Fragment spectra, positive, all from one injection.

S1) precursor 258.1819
mz[58.0652]=2
mz[69.0698]=2
mz[70.0652]=3
mz[72.0809]=3
mz[84.0808]=2
mz[96.0810]=11 "C6H10N+ loss of C6H14N2O3"
mz[97.0653]=3
mz[100.0759]=6 "C5H10NO+ loss of C7H14N2O2"
mz[111.0444]=4
mz[114.0916]=100 "C6H12NO+ loss of C6H12N2O2"
mz[128.0707]=16 "C6H10NO2+ loss of C6H14N2O"
mz[128.1070]=8 "C7H14NO+ loss of C5H10N2O2"
mz[131.1179]=10 "C6H15N2O+ loss of C6H9NO2"
mz[152.0707]=2
mz[200.1288]=2
mz[206.1177]=6
mz[213.1595]=3
mz[224.1282]=13
mz[240.1221]=2
mz[240.1594]=3
mz[241.1548]=43 "C12H21N2O3+ loss of NH3"
mz[258.1795]=21 "C12H24N3O3+ precursor"
Assignment: C12H24N3O3+; most likely C12H23N3O3 as [M+H]+. No structure assigned. Likely class: Fatty Acyls. (p = 0.96). RT 2.6 min.
Structure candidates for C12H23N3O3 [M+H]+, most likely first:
- 0.18 NC(=O)CCCCCNC(=O)CCCCC(N)=O (in silico)
- 0.82 something else

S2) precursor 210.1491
mz[84.0809]=6 "C5H10N+ loss of C7H10O2"
mz[128.1070]=81 "C7H14NO+ loss of C5H6O"
mz[152.0706]=2
mz[164.1071]=3 "C10H14NO+ loss of C2H6O"
mz[192.1017]=10
mz[210.1487]=100 "C12H20NO2+ precursor"
Assignment: C12H20NO2+; most likely C12H19NO2 as [M+H]+. No structure assigned. (p = 0.96). RT 2.6 min.

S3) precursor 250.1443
mz[121.0887]=8 "C8H11N+•"
mz[127.0391]=1
mz[129.0546]=4 "C6H9O3+ loss of C8H11N"
mz[160.1120]=2 "C11H14N+ loss of C3H6O3"
mz[161.1199]=2
mz[162.1277]=14 "C11H16N+ loss of C3H4O3"
mz[164.1069]=2 "C10H14NO+ loss of C4H6O2"
mz[169.0858]=2 "C9H13O3+ loss of C5H7N"
mz[186.1276]=3 "C13H16N+ loss of CH2O2 + H2O"
mz[187.0963]=2
mz[204.1383]=41 "C13H18NO+ loss of CH2O2"
mz[214.1226]=5 "C14H16NO+ loss of 2 H2O"
mz[215.0914]=1
mz[222.1492]=1
mz[232.1335]=14 "C14H18NO2+ loss of H2O"
mz[250.1439]=100 "C14H20NO3+ precursor"
Assignment: Ion formula C14H20NO3+; adduct and structure open. (p = 1.00). RT 2.7 min.

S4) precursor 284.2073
mz[87.0442]=15 "C4H7O2+ loss of C8H23NO4"
mz[89.0599]=79 "C4H9O2+ loss of C8H21NO4"
mz[100.0760]=62
mz[103.0393]=65 "C4H7O3+ loss of C8H23NO3"
mz[110.0967]=10
mz[121.0863]=9 "C5H13O3+ loss of C7H17NO3"
mz[128.1072]=5
mz[131.0702]=15 "C6H11O3+ loss of C6H19NO3"
mz[133.0859]=67 "C6H13O3+ loss of C6H17NO3"
mz[147.0658]=9 "C6H11O4+ loss of C6H19NO2"
mz[151.0969]=6 "C6H15O4+ loss of C6H15NO2"
mz[161.0444]=7
mz[163.0966]=7
mz[167.1067]=12 "C10H15O2+ loss of C2H15NO4"
mz[177.1126]=8
mz[207.1224]=21 "C9H19O5+ loss of C3H11NO"
mz[235.1176]=12
mz[239.1491]=100 "C10H23O6+ loss of C2H7N"
mz[243.0152]=8
mz[253.1282]=46
mz[266.1033]=6
mz[266.1766]=8
Assignment: Ion formula C12H30NO6+; adduct and structure open. (p = 0.95). RT 2.8 min.

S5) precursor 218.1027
mz[70.0651]=8
mz[85.0285]=4 "C4H5O2+ loss of C5H11NO3"
mz[95.0494]=10 "C6H7O+ loss of C3H9NO4"
mz[99.0443]=6 "C5H7O2+ loss of C4H9NO3"
mz[99.1046]=5
mz[109.0650]=7 "C7H9O+ loss of C2H7NO4"
mz[113.0598]=7 "C6H9O2+ loss of C3H7NO3"
mz[126.1278]=21
mz[127.0754]=26 "C7H11O2+ loss of C2H5NO3"
mz[137.0595]=7 "C8H9O2+ loss of CH7NO3"
mz[141.0544]=6 "C7H9O3+ loss of C2H7NO2"
mz[142.0584]=5
mz[144.1383]=26
mz[155.0703]=100 "C8H11O3+ loss of CH5NO2"
mz[158.0812]=6 "C7H12NO3+ loss of C2H4O2"
mz[160.0681]=5
mz[165.0544]=6 "C9H9O3+ loss of 2 H2O + NH3"
mz[174.0839]=4
mz[176.9718]=5
mz[183.0650]=9 "C9H11O4+ loss of H2O + NH3"
mz[200.2007]=11
mz[201.0755]=58 "C9H13O5+ loss of NH3"
Assignment: Ion formula C9H16NO5+; adduct and structure open. (p = 1.00). RT 2.8 min.

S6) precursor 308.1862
mz[97.0650]=4 "C6H9O+"
mz[101.0600]=7 "C5H9O2+"
mz[109.0651]=7 "C7H9O+ loss of C10H17NO3"
mz[111.0441]=2
mz[113.0599]=3
mz[115.0755]=4 "C6H11O2+ loss of C11H15NO2"
mz[122.0965]=12 "C8H12N+ loss of C9H14O4"
mz[123.0805]=13 "C8H11O+ loss of C9H15NO3"
mz[160.1120]=3
mz[164.1069]=16 "C10H14NO+ loss of C7H12O3"
mz[169.0858]=10 "C9H13O3+ loss of C8H13NO"
mz[185.0808]=2
mz[186.1275]=2
mz[202.1587]=35 "C14H20N+ loss of C3H6O4"
mz[226.1590]=5 "C16H20N+ loss of CH6O4"
mz[227.1277]=2
mz[244.1697]=17 "C16H22NO+ loss of CH2O2 + H2O"
mz[255.1222]=2
mz[272.1646]=4 "C17H22NO2+ loss of 2 H2O"
mz[273.0970]=4
mz[290.1750]=63 "C17H24NO3+ loss of H2O"
mz[308.1857]=100 "C17H26NO4+ precursor"
Assignment: C17H26NO4+; most likely C17H25NO4 as [M+H]+. No structure assigned. (p = 0.95). RT 2.9 min.

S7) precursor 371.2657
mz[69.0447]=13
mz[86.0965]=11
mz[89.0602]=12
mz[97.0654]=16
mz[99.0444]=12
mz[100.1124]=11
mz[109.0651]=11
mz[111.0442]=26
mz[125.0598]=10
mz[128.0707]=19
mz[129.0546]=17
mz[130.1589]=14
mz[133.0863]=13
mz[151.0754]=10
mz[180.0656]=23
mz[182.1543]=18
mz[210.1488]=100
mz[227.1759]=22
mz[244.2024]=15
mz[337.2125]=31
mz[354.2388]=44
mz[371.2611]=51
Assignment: No confident match or formula. RT 3.1 min.

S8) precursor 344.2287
mz[73.0284]=2
mz[74.0965]=48
mz[84.0809]=3
mz[87.0443]=8 "C4H7O2+"
mz[89.0599]=100 "C4H9O2+"
mz[97.0652]=2
mz[99.0443]=3
mz[128.0707]=5
mz[128.1070]=24
mz[130.1590]=10
mz[131.0704]=2
mz[133.0859]=67 "C6H13O3+"
mz[156.0656]=3
mz[177.1121]=19 "C8H17O4+ loss of C6H17NO4"
mz[221.1387]=3
mz[239.1501]=3
mz[283.1769]=3
mz[326.1978]=4
mz[327.2016]=46 "C14H31O8+ loss of NH3"
Assignment: Ion formula C14H34NO8+; adduct and structure open. Likely class: Organooxygen compounds. (p = 1.00). RT 3.1 min.

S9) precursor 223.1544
mz[59.0493]=84 "C3H7O+ loss of C7H16O4"
mz[69.0699]=51 "C5H9+ loss of C5H14O5"
mz[73.0284]=57 "C3H5O2+ loss of C7H18O3"
mz[81.0700]=57 "C6H9+ loss of C4H14O5"
mz[83.0857]=16 "C6H11+ loss of C4H12O5"
mz[87.0442]=19 "C4H7O2+ loss of C6H16O3"
mz[89.0598]=100 "C4H9O2+ loss of C6H14O3"
mz[99.0807]=81 "C6H11O+ loss of C4H12O4"
mz[101.0600]=35 "C5H9O2+ loss of C5H14O3"
mz[103.0757]=18 "C5H11O2+ loss of C5H12O3"
mz[119.0855]=27 "C9H11+ loss of CH12O5"
mz[121.1013]=21 "C9H13+ loss of CH10O5"
mz[123.0805]=71 "C8H11O+ loss of C2H12O4"
mz[143.1067]=64 "C8H15O2+ loss of C2H8O3"
mz[149.0961]=17
mz[159.1168]=38
mz[163.0752]=16
mz[163.1117]=37
mz[177.1271]=23
mz[205.0857]=35
mz[205.1225]=27
mz[223.1528]=26 "C10H23O5+ precursor"
Assignment: C10H23O5+; most likely C10H22O5 as [M+H]+. No structure assigned. (p = 0.99). RT 3.2 min.

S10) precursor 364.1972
mz[74.0966]=14
mz[97.0651]=54 "C6H9O+"
mz[99.0445]=14 "C5H7O2+"
mz[101.0601]=46 "C5H9O2+"
mz[109.0651]=42 "C7H9O+"
mz[111.0443]=16 "C6H7O2+"
mz[115.0755]=20 "C6H11O2+"
mz[123.0805]=25 "C8H11O+"
mz[125.0598]=25 "C7H9O2+"
mz[127.0390]=24 "C6H7O3+"
mz[139.0753]=19 "C8H11O2+"
mz[141.0907]=16 "C8H13O2+"
mz[145.0496]=17 "C6H9O4+"
mz[157.0862]=15 "C8H13O3+"
mz[167.0702]=52 "C9H11O3+ loss of C7H19NO5"
mz[169.0859]=98 "C9H13O3+ loss of C7H17NO5"
mz[185.0807]=100 "C9H13O4+ loss of C7H17NO4"
mz[203.0912]=26 "C9H15O5+ loss of C7H15NO3"
mz[225.1123]=15
mz[283.1544]=17 "C15H23O5+ loss of CH7NO3"
mz[311.1493]=20 "C16H23O6+ loss of 2 H2O + NH3"
mz[329.1600]=26 "C16H25O7+ loss of H2O + NH3"
Assignment: Ion formula C16H30NO8+; adduct and structure open. (p = 0.98). RT 3.3 min.

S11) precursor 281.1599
mz[69.0699]=8 "C5H9+"
mz[73.0285]=5 "C3H5O2+"
mz[81.0700]=5 "C6H9+"
mz[83.0492]=6 "C5H7O+ loss of C7H18O6"
mz[85.0649]=9 "C5H9O+ loss of C7H16O6"
mz[87.0442]=18 "C4H7O2+ loss of C8H18O5"
mz[89.0598]=44 "C4H9O2+ loss of C8H16O5"
mz[99.0807]=21 "C6H11O+ loss of C6H14O6"
mz[103.0393]=48 "C4H7O3+ loss of C8H18O4"
mz[107.0705]=6 "C4H11O3+ loss of C8H14O4"
mz[113.0600]=5 "C6H9O2+ loss of C6H16O5"
mz[119.0704]=11 "C5H11O3+ loss of C7H14O4"
mz[127.0754]=100 "C7H11O2+ loss of C5H14O5"
mz[129.0910]=9 "C7H13O2+ loss of C5H12O5"
mz[133.0858]=44 "C6H13O3+ loss of C6H12O4"
mz[147.0652]=11 "C6H11O4+ loss of C6H14O3"
mz[157.0859]=31
mz[175.0965]=5 "C8H15O4+ loss of C4H10O3"
mz[223.0945]=8
mz[240.0314]=5
mz[263.1491]=51 "C12H23O6+ loss of H2O"
mz[281.1603]=5 "C12H25O7+ precursor"
Assignment: C12H25O7+; most likely C12H24O7 as [M+H]+. No structure assigned. (p = 0.96). RT 3.3 min.

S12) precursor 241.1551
mz[55.0545]=2 "C4H7+ loss of C8H14N2O3"
mz[71.0604]=25 "C3H7N2+ loss of C9H14O3"
mz[93.0701]=2 "C7H9+ loss of C5H12N2O3"
mz[95.0606]=6 "C5H7N2+ loss of C7H14O3"
mz[96.0684]=9
mz[97.0651]=2 "C6H9O+ loss of C6H12N2O2"
mz[107.0859]=2 "C8H11+ loss of C4H10N2O3"
mz[109.0762]=2 "C6H9N2+ loss of C6H12O3"
mz[113.0600]=3 "C6H9O2+ loss of C6H12N2O"
mz[121.1013]=3 "C9H13+ loss of C3H8N2O3"
mz[123.0806]=4 "C8H11O+ loss of C4H10N2O2"
mz[135.0805]=3 "C9H11O+ loss of C3H10N2O2"
mz[153.0911]=2 "C9H13O2+ loss of C3H8N2O"
mz[170.1175]=2 "C9H16NO2+ loss of C3H5NO"
mz[177.0908]=3 "C11H13O2+ loss of CH8N2O"
mz[179.1542]=4 "C11H19N2+ loss of CH2O3"
mz[181.0858]=3 "C10H13O3+ loss of C2H8N2"
mz[183.1016]=4 "C10H15O3+ loss of C2H6N2"
mz[205.0860]=2
mz[223.0971]=3
mz[223.1452]=13 "C12H19N2O2+ loss of H2O"
mz[241.1548]=100 "C12H21N2O3+ precursor"
Assignment: Ion formula C12H21N2O3+; adduct and structure open. (p = 0.92). RT 3.4 min.

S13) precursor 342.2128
mz[69.0699]=5 "C5H9+"
mz[73.0285]=6 "C3H5O2+"
mz[85.0649]=9 "C5H9O+"
mz[87.0443]=12 "C4H7O2+"
mz[89.0599]=38 "C4H9O2+"
mz[99.0444]=7 "C5H7O2+"
mz[99.0808]=6 "C6H11O+"
mz[103.0393]=14 "C4H7O3+"
mz[103.0757]=8 "C5H11O2+"
mz[113.0600]=5 "C6H9O2+"
mz[127.0754]=100 "C7H11O2+"
mz[129.0910]=11 "C7H13O2+"
mz[133.0859]=18 "C6H13O3+"
mz[157.0860]=35 "C8H13O3+ loss of C6H19NO5"
mz[175.0965]=14 "C8H15O4+ loss of C6H17NO4"
mz[177.1121]=7 "C8H17O4+ loss of C6H15NO4"
mz[201.1119]=11
mz[219.1227]=10
mz[263.1491]=6 "C12H23O6+ loss of C2H9NO2"
mz[289.1646]=9 "C14H25O6+ loss of 2 H2O + NH3"
mz[307.1753]=78 "C14H27O7+ loss of H2O + NH3"
mz[325.1861]=22 "C14H29O8+ loss of NH3"
Assignment: C14H32NO8+; most likely C14H28O8 as [M+NH4]+. No structure assigned. (p = 0.96). RT 3.4 min.
Structure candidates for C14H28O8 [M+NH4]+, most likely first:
- 0.21 formylmethyl hexaethylene glycol, O=CCOCCOCCOCCOCCOCCOCCO
- 0.79 something else

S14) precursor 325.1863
mz[59.0493]=8 "C3H7O+"
mz[69.0699]=9 "C5H9+"
mz[73.0285]=6 "C3H5O2+"
mz[81.0700]=8 "C6H9+"
mz[85.0649]=11 "C5H9O+"
mz[87.0442]=25 "C4H7O2+"
mz[89.0598]=44 "C4H9O2+"
mz[97.0651]=6 "C6H9O+"
mz[99.0807]=28 "C6H11O+"
mz[103.0393]=66 "C4H7O3+"
mz[103.0757]=9 "C5H11O2+"
mz[113.0599]=6 "C6H9O2+"
mz[127.0754]=100 "C7H11O2+ loss of C7H18O6"
mz[129.0910]=10 "C7H13O2+ loss of C7H16O6"
mz[133.0859]=21 "C6H13O3+ loss of C8H16O5"
mz[157.0859]=30 "C8H13O3+ loss of C6H16O5"
mz[163.0964]=19 "C7H15O4+ loss of C7H14O4"
mz[175.0966]=11 "C8H15O4+ loss of C6H14O4"
mz[201.1115]=7
mz[209.1014]=6 "C8H17O6+ loss of C6H12O2"
mz[289.1645]=15 "C14H25O6+ loss of 2 H2O"
mz[307.1754]=22 "C14H27O7+ loss of H2O"
Assignment: Ion formula C14H29O8+; adduct and structure open. (p = 0.99). RT 3.4 min.

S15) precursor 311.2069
mz[57.0337]=5 "C3H5O+"
mz[59.0493]=4 "C3H7O+"
mz[69.0699]=19 "C5H9+"
mz[71.0491]=8 "C4H7O+"
mz[73.0284]=32 "C3H5O2+"
mz[81.0700]=38 "C6H9+"
mz[83.0856]=9 "C6H11+"
mz[87.0442]=27 "C4H7O2+"
mz[89.0598]=100 "C4H9O2+"
mz[99.0807]=86 "C6H11O+"
mz[107.0705]=8 "C4H11O3+"
mz[131.1065]=7 "C7H15O2+ loss of C7H16O5"
mz[133.0858]=74 "C6H13O3+ loss of C8H18O4"
mz[140.0374]=11
mz[143.1067]=62 "C8H15O2+ loss of C6H16O5"
mz[151.0965]=23 "C6H15O4+ loss of C8H16O3"
mz[161.1171]=11 "C8H17O3+ loss of C6H14O4"
mz[187.1327]=11
mz[231.1590]=5 "C12H23O4+ loss of C2H8O3"
mz[249.1697]=5 "C12H25O5+ loss of C2H6O2"
mz[293.1959]=12 "C14H29O6+ loss of H2O"
mz[311.2065]=47 "C14H31O7+ precursor"
Assignment: C14H31O7+; most likely C14H30O7 as [M+H]+. No structure assigned. (p = 0.98). RT 3.5 min.
Structure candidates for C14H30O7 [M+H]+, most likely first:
- 0.13 CCC(CO)(COCCO)COCCOCCOCCO (in silico)
- 0.04 CCC(CO)(CO)COCCOCCOCCOCCO
- 0.83 something else

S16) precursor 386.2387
mz[69.0698]=4
mz[73.0284]=5 "C3H5O2+"
mz[85.0649]=6 "C5H9O+"
mz[87.0442]=8 "C4H7O2+"
mz[89.0598]=30 "C4H9O2+"
mz[99.0807]=6 "C6H11O+"
mz[100.1123]=4
mz[103.0393]=15 "C4H7O3+"
mz[113.0598]=4
mz[127.0753]=100 "C7H11O2+"
mz[129.0909]=10 "C7H13O2+"
mz[133.0858]=25 "C6H13O3+"
mz[157.0859]=24 "C8H13O3+"
mz[175.0964]=7 "C8H15O4+"
mz[201.1116]=9 "C10H17O4+ loss of C6H19NO5"
mz[219.1228]=4
mz[245.1382]=4
mz[263.1490]=6
mz[307.1751]=8 "C14H27O7+ loss of C2H9NO2"
mz[333.1911]=8 "C16H29O7+ loss of 2 H2O + NH3"
mz[351.2013]=49 "C16H31O8+ loss of H2O + NH3"
mz[369.2117]=17 "C16H33O9+ loss of NH3"
Assignment: C16H36NO9+; most likely C16H32O9 as [M+NH4]+. No structure assigned. (p = 0.97). RT 3.5 min.

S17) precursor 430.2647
mz[69.0699]=4
mz[73.0284]=4 "C3H5O2+"
mz[85.0649]=5 "C5H9O+"
mz[87.0442]=6 "C4H7O2+"
mz[89.0598]=36 "C4H9O2+"
mz[103.0393]=4
mz[113.0599]=4
mz[127.0753]=100 "C7H11O2+"
mz[129.0909]=5 "C7H13O2+"
mz[130.1589]=4
mz[133.0858]=28 "C6H13O3+"
mz[157.0859]=26 "C8H13O3+"
mz[175.0963]=5 "C8H15O4+"
mz[177.1119]=6 "C8H17O4+"
mz[201.1118]=12 "C10H17O4+"
mz[219.1225]=3
mz[245.1383]=4
mz[263.1488]=7
mz[307.1751]=6
mz[351.2014]=5 "C16H31O8+ loss of C2H9NO2"
mz[395.2270]=31 "C18H35O9+ loss of H2O + NH3"
mz[413.2376]=11 "C18H37O10+ loss of NH3"
Assignment: C18H40NO10+; most likely C18H36O10 as [M+NH4]+. No structure assigned. (p = 0.97). RT 3.6 min.

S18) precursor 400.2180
mz[73.0284]=30 "C3H5O2+"
mz[85.0649]=31 "C5H9O+"
mz[87.0442]=42 "C4H7O2+"
mz[89.0598]=87 "C4H9O2+"
mz[99.0443]=37 "C5H7O2+"
mz[99.0807]=31 "C6H11O+"
mz[103.0393]=89 "C4H7O3+"
mz[103.0757]=18 "C5H11O2+"
mz[127.0754]=81 "C7H11O2+"
mz[129.0910]=30 "C7H13O2+"
mz[130.1590]=67
mz[133.0858]=75 "C6H13O3+"
mz[143.1067]=20 "C8H15O2+"
mz[147.0652]=17 "C6H11O4+"
mz[157.0859]=100 "C8H13O3+"
mz[201.1118]=77 "C10H17O4+ loss of C6H17NO6"
mz[245.1385]=37
mz[307.1752]=48 "C14H27O7+ loss of C2H7NO3"
mz[319.1756]=30 "C15H27O7+ loss of CH7NO3"
mz[355.2329]=19
mz[365.1801]=80 "C16H29O9+ loss of H2O + NH3"
mz[383.1876]=16
Assignment: Ion formula C16H34NO10+; adduct and structure open. (p = 0.91). RT 3.6 min.

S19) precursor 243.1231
mz[57.0337]=12 "C3H5O+ loss of C9H14O4"
mz[69.0699]=14 "C5H9+ loss of C7H10O5"
mz[95.0857]=13 "C7H11+ loss of C5H8O5"
mz[97.0651]=100 "C6H9O+ loss of C6H10O4"
mz[99.0443]=30 "C5H7O2+ loss of C7H12O3"
mz[101.0600]=18 "C5H9O2+ loss of C7H10O3"
mz[109.0650]=18 "C7H9O+ loss of C5H10O4"
mz[111.0442]=15 "C6H7O2+ loss of C6H12O3"
mz[115.0755]=50 "C6H11O2+ loss of C6H8O3"
mz[121.1012]=11 "C9H13+ loss of C3H6O5"
mz[123.0805]=16 "C8H11O+ loss of C4H8O4"
mz[125.0597]=18 "C7H9O2+ loss of C5H10O3"
mz[137.0959]=19 "C9H13O+ loss of C3H6O4"
mz[161.0960]=12 "C11H13O+ loss of CH6O4"
mz[165.0910]=16 "C10H13O2+ loss of C2H6O3"
mz[167.0702]=47 "C9H11O3+ loss of C3H8O2"
mz[179.1065]=29 "C11H15O2+ loss of CH2O2 + H2O"
mz[185.0808]=10 "C9H13O4+ loss of C3H6O"
mz[189.0907]=11 "C12H13O2+ loss of 3 H2O"
mz[197.1170]=15 "C11H17O3+ loss of CH2O2"
mz[207.1015]=25 "C12H15O3+ loss of 2 H2O"
mz[225.1122]=16 "C12H17O4+ loss of H2O"
Assignment: Ion formula C12H19O5+; adduct and structure open. (p = 1.00). RT 3.6 min.

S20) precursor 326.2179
mz[59.0493]=8 "C3H7O+"
mz[85.0649]=7 "C5H9O+"
mz[87.0442]=25 "C4H7O2+"
mz[89.0598]=100 "C4H9O2+"
mz[100.1123]=11
mz[101.0600]=5 "C5H9O2+"
mz[121.0859]=7 "C5H13O3+"
mz[127.0753]=16 "C7H11O2+ loss of C7H21NO5"
mz[131.0703]=9 "C6H11O3+ loss of C8H21NO4"
mz[133.0858]=36 "C6H13O3+ loss of C8H19NO4"
mz[141.0546]=10 "C7H9O3+ loss of C7H23NO4"
mz[159.0653]=18 "C7H11O4+ loss of C7H21NO3"
mz[163.0965]=12 "C7H15O4+ loss of C7H17NO3"
mz[173.1171]=5 "C9H17O3+ loss of C5H15NO4"
mz[177.1120]=51 "C8H17O4+ loss of C6H15NO3"
mz[189.1122]=8
mz[195.1225]=27 "C8H19O5+ loss of C6H13NO2"
mz[207.1224]=24 "C9H19O5+ loss of C5H13NO2"
mz[210.1486]=6 "C12H20NO2+ loss of C2H12O5"
mz[245.0943]=7
mz[261.1697]=23 "C13H25O5+ loss of CH7NO2"
mz[291.1449]=5
Assignment: C14H32NO7+; most likely C14H28O7 as [M+NH4]+. No structure assigned. (p = 0.96). RT 3.7 min.

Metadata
Species named by the depositors: Cyanobacteria
Instrument: Q Exactive
Study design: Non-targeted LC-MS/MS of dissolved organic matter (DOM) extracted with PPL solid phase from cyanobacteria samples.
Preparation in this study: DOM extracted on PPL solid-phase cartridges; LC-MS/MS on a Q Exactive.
Material: dissolved organic matter PPL extract
Extract: PPL solid phase extraction
Project: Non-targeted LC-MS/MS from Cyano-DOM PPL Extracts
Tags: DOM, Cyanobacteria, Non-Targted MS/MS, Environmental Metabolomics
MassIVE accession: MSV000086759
